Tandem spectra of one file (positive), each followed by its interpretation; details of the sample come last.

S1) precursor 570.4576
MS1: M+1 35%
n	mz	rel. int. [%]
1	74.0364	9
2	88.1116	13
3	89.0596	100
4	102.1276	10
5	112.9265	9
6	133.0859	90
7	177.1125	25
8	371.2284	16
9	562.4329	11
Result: Ion C29H64NO9+, likely [M+NH4]+ of C29H60O9; structure open. Likely class: Organooxygen compounds. Confidence 0.93. Elutes at 18.7 min. Collision energy 30.
Peak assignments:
m/z 177.1125 C8H17O4+
m/z 133.0859 C6H13O3+
m/z 89.0596 C4H9O2+
Candidates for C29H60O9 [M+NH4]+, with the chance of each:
CCCCCCCCCCCC(C)OCCOCCOCCOCCOCCOCCOCCOCCO 26%
CCCCCCCCCCCCCOCCOCCOCCOCCOCCOCCOCCOCCO 14%
CCCCCCCCCCC(CC)OCCOCCOCCOCCOCCOCCOCCOCCO (in silico) 4%
CCCCCCC(CCCCCC)OCCOCCOCCOCCOCCOCCOCCOCCO (in silico) 3%
none of these 53%

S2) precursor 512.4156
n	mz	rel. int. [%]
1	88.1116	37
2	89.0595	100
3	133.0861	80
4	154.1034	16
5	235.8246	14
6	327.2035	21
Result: Composition C26H58NO8+; not identified further. Likely class: Organooxygen compounds. Confidence 0.99. Elutes at 18.7 min. Collision energy 30.
Peak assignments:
m/z 133.0861 C6H13O3+
m/z 89.0595 C4H9O2+

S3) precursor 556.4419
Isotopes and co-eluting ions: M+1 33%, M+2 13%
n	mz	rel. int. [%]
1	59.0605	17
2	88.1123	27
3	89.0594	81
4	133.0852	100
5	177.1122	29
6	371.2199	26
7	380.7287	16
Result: Composition C28H62NO9+; not identified further. Likely class: Organooxygen compounds. Confidence 1.00. Elutes at 18.7 min. Collision energy 30.
Peak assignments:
m/z 177.1122 C8H17O4+
m/z 133.0852 C6H13O3+
m/z 89.0594 C4H9O2+

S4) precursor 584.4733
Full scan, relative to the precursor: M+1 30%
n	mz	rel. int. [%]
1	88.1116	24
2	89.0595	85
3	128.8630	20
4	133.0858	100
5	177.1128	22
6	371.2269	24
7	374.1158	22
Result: Composition C30H66NO9+; not identified further. Likely class: Organooxygen compounds. Confidence 0.97. Elutes at 18.7 min. Collision energy 30.
Peak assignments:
m/z 371.2269 C16H35O9+
m/z 133.0858 C6H13O3+
m/z 89.0595 C4H9O2+

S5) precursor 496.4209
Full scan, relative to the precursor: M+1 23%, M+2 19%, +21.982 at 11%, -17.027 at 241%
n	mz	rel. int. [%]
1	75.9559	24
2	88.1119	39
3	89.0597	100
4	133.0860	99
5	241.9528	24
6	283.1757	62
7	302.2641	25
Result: Composition C26H58NO7+; not identified further. Confidence 0.92. Elutes at 18.7 min. Collision energy 30.

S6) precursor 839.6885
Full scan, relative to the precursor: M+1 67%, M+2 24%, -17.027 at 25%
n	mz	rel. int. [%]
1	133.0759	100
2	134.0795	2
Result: Unknown. Elutes at 18.7 min. Collision energy 30.

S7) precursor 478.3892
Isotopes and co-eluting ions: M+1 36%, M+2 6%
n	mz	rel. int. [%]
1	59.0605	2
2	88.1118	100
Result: Composition C29H52NO4+; not identified further. Confidence 0.97. Elutes at 18.8 min. Collision energy 30.
Peak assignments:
m/z 88.1118 C5H14N+

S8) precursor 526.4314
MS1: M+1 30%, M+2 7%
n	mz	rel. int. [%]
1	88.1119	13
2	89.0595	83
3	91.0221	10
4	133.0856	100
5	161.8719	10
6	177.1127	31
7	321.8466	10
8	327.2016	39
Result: Ion C27H60NO8+, likely [M+NH4]+ of C27H56O8; structure open. Likely class: Organooxygen compounds. Confidence 0.97. Elutes at 18.8 min. Collision energy 30.
Peak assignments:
m/z 327.2016 C14H31O8+
Candidates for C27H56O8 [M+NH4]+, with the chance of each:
CCCCCCCCCCCCCOCCOCCOCCOCCOCCOCCOCCO 19%
CCCCCCCCCCCC(C)OCCOCCOCCOCCOCCOCCOCCO (in silico) 10%
none of these 71%

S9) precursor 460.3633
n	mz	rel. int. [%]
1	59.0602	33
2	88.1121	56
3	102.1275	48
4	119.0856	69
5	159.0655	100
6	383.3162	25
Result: Composition C25H50NO6+; not identified further. Confidence 0.96. Elutes at 18.8 min. Collision energy 30.
Peak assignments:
m/z 159.0655 C7H11O4+
m/z 119.0856 C9H11+

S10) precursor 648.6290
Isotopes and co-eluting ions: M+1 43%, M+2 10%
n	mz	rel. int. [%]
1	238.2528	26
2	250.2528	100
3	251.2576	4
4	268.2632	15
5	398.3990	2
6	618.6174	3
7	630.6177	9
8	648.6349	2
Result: Ion C42H82NO3+, likely [M+H]+ of C42H81NO3; structure open. Likely class: Sphingolipids. Confidence 0.99. Elutes at 18.8 min. Collision energy 30.
Peak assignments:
m/z 648.6349 precursor
m/z 630.6177 C42H80NO2+ loss of H2O
m/z 268.2632 C17H34NO+
m/z 250.2528 C17H32N+
m/z 238.2528 C16H32N+

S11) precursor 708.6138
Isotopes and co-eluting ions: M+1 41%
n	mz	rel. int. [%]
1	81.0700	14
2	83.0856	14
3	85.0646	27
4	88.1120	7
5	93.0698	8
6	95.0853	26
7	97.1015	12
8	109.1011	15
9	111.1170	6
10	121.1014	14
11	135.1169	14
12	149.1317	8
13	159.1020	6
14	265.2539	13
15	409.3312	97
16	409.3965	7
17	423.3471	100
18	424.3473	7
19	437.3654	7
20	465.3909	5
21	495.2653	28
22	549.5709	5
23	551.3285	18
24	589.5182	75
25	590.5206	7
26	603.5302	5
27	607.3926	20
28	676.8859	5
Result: Composition C43H82NO6+; not identified further. Likely class: Glycerolipids. Confidence 0.99. Elutes at 18.8 min. Collision energy 30.
Peak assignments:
m/z 589.5182 C38H69O4+
m/z 423.3471 C26H47O4+
m/z 409.3312 C25H45O4+
m/z 159.1020 C8H15O3+
m/z 149.1317 C11H17+
m/z 135.1169 C10H15+
m/z 121.1014 C9H13+
m/z 111.1170 C8H15+
m/z 109.1011 C8H13+
m/z 97.1015 C7H13+
m/z 95.0853 C7H11+
m/z 93.0698 C7H9+
m/z 85.0646 C5H9O+
m/z 83.0856 C6H11+
m/z 81.0700 C6H9+

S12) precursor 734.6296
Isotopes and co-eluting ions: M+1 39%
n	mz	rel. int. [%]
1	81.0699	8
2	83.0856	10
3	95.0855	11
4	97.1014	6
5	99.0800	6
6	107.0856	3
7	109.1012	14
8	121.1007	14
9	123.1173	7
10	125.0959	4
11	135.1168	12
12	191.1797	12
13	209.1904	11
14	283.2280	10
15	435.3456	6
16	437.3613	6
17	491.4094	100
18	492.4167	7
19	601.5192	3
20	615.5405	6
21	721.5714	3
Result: [M+NH4]+ of TG 42:3, C45H80O6 (rule-based lipid annotation). Elutes at 18.8 min. Collision energy 30.
Peak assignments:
m/z 491.4094 C31H55O4+
m/z 437.3613 C27H49O4+
m/z 435.3456 C27H47O4+
m/z 209.1904 C14H25O+
m/z 191.1797 C14H23+
m/z 135.1168 C10H15+
m/z 123.1173 C9H15+
m/z 121.1007 C9H13+
m/z 109.1012 C8H13+
m/z 99.0800 C6H11O+
m/z 97.1014 C7H13+
m/z 95.0855 C7H11+
m/z 83.0856 C6H11+
m/z 81.0699 C6H9+

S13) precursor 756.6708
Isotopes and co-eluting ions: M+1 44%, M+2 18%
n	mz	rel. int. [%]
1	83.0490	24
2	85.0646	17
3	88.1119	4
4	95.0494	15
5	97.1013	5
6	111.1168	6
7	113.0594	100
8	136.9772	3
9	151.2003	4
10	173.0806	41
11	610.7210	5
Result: Ion formula probably C45H90NO7+. Confidence 0.71. Elutes at 18.8 min. Collision energy 30.
Peak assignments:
m/z 173.0806 C8H13O4+
m/z 113.0594 C6H9O2+
m/z 111.1168 C8H15+
m/z 97.1013 C7H13+
m/z 95.0494 C6H7O+
m/z 85.0646 C5H9O+
m/z 83.0490 C5H7O+

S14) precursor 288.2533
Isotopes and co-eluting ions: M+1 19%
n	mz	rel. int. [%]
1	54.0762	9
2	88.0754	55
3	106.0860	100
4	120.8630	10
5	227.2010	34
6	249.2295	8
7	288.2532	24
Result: Lauryl diethanolamide, CCCCCCCCCCCC(=O)N(CCO)CCO or a close isomer (C16H33NO3, [M+H]+). Likely class: Fatty Acyls. Confidence 0.98. Elutes at 18.8 min. Collision energy 30.
Peak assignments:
m/z 288.2532 precursor
m/z 227.2010 C14H27O2+ loss of C2H7NO
m/z 106.0860 C4H12NO2+
m/z 88.0754 C4H10NO+
Candidates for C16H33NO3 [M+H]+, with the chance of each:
Lauryl diethanolamide, CCCCCCCCCCCC(=O)N(CCO)CCO 16%
none of these 84%

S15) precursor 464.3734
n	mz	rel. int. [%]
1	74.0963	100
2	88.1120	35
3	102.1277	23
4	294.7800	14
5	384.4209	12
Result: Composition C28H50NO4+; not identified further. Confidence 0.91. Elutes at 18.8 min. Collision energy 30.
Peak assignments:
m/z 102.1277 C6H16N+
m/z 88.1120 C5H14N+
m/z 74.0963 C4H12N+

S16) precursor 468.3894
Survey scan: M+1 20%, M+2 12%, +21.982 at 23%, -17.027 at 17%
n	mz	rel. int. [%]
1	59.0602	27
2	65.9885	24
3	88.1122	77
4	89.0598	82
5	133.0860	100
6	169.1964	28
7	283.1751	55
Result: Composition C24H54NO7+; not identified further. Likely class: Organooxygen compounds. Confidence 0.98. Elutes at 18.8 min. Collision energy 30.
Peak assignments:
m/z 283.1751 C12H27O7+

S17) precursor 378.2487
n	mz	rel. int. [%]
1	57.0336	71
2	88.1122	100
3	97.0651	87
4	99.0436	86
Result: Composition C18H36NO7+; not identified further. Confidence 0.91. Elutes at 18.8 min. Collision energy 30.
Peak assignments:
m/z 99.0436 C5H7O2+
m/z 97.0651 C6H9O+
m/z 88.1122 C5H14N+
m/z 57.0336 C3H5O+

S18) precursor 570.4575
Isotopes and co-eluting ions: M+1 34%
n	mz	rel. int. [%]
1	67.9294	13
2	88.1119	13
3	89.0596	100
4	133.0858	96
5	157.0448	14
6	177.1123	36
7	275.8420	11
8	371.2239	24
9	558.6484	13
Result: Ion C29H64NO9+, likely [M+NH4]+ of C29H60O9; structure open. Likely class: Organooxygen compounds. Confidence 0.93. Elutes at 18.8 min. Collision energy 30.
Peak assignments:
m/z 177.1123 C8H17O4+
m/z 133.0858 C6H13O3+
m/z 89.0596 C4H9O2+
Candidates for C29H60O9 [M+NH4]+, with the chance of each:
CCCCCCCCCCCC(C)OCCOCCOCCOCCOCCOCCOCCOCCO 26%
CCCCCCCCCCCCCOCCOCCOCCOCCOCCOCCOCCOCCO 14%
CCCCCCCCCCC(CC)OCCOCCOCCOCCOCCOCCOCCOCCO (in silico) 4%
CCCCCCC(CCCCCC)OCCOCCOCCOCCOCCOCCOCCOCCO (in silico) 3%
none of these 53%

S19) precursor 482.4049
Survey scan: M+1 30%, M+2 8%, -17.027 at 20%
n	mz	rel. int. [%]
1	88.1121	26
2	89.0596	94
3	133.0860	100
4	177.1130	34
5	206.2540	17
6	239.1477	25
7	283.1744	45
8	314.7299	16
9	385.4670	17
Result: Composition C25H56NO7+; not identified further. Likely class: Organooxygen compounds. Confidence 0.98. Elutes at 18.8 min. Collision energy 30.
Peak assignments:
m/z 283.1744 C12H27O7+
m/z 239.1477 C10H23O6+

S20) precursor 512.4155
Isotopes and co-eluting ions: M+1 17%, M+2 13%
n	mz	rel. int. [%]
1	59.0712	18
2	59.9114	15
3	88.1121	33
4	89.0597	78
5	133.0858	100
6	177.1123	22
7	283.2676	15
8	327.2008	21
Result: Composition C26H58NO8+; not identified further. Likely class: Organooxygen compounds. Confidence 0.99. Elutes at 18.8 min. Collision energy 30.
Peak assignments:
m/z 327.2008 C14H31O8+
m/z 177.1123 C8H17O4+
m/z 133.0858 C6H13O3+
m/z 89.0597 C4H9O2+

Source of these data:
Species: Caenorhabditis elegans
Mass spectrometer: Thermo Orbitrap ID-X Tribrid
Medium: NGM plates with OP50, 51 mM NaCl
Genotype: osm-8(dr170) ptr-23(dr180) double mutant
Material: whole worms (day 1 adults)
Method: positive mode lipidomics, C18
Time: day 1 adult
Sample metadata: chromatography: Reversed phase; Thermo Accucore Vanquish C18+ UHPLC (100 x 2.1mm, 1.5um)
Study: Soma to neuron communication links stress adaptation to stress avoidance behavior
